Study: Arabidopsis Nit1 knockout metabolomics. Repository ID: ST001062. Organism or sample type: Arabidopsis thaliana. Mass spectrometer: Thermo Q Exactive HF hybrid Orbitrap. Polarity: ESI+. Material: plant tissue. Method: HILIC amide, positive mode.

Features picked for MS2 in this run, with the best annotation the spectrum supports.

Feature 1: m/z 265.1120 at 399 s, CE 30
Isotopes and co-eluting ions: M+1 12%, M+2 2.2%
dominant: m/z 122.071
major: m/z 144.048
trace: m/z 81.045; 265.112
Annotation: Ion formula C12H17N4OS+; adduct and structure open. Class: Diazines.
Peak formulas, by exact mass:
122.071 = C6H8N3+
144.048 = C6H10NOS+
265.112 = C12H17N4OS+ precursor

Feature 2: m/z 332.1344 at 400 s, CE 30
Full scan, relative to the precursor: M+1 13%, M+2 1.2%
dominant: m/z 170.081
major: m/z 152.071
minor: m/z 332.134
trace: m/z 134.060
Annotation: C14H22NO8+; most likely C14H21NO8 as [M+H]+. No structure assigned. Class: Pyridines and derivatives.
Structure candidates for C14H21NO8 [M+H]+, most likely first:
Pyridoxine + O-Hex, Cc1ncc(COC2OC(CO)C(O)C(O)C2O)c(CO)c1O, p=0.16
Cc1ncc(CO)c(CO)c1OC1OC(CO)C(O)C(O)C1O (in silico), p=0.05
other, p=0.79
Peak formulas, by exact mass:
152.071 = C8H10NO2+
170.081 = C8H12NO3+
332.134 = C14H22NO8+ precursor

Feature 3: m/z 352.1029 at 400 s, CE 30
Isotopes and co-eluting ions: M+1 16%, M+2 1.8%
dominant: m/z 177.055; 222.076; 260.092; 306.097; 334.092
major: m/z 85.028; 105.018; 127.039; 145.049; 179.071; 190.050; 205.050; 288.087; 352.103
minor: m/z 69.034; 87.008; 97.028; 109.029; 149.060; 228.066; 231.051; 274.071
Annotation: Ion formula C16H18NO8+; adduct and structure open.
Peak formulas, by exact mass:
69.034 = C4H5O+
85.028 = C4H5O2+
87.008 = C3H3O3+
97.028 = C5H5O2+
105.018 = C3H5O4+
109.029 = C6H5O2+
127.039 = C6H7O3+
145.049 = C6H9O4+
149.060 = C9H9O2+
177.055 = C10H9O3+
179.071 = C10H11O3+
190.050 = C10H8NO3+
205.050 = C11H9O4+
222.076 = C11H12NO4+
228.066 = C13H10NO3+
231.051 = C9H11O7+
260.092 = C14H14NO4+ loss of C2H4O4
274.071 = C14H12NO5+ loss of C2H6O3
288.087 = C15H14NO5+ loss of CH2O2 + H2O
306.097 = C15H16NO6+ loss of CH2O2
334.092 = C16H16NO7+ loss of H2O
352.103 = C16H18NO8+ precursor
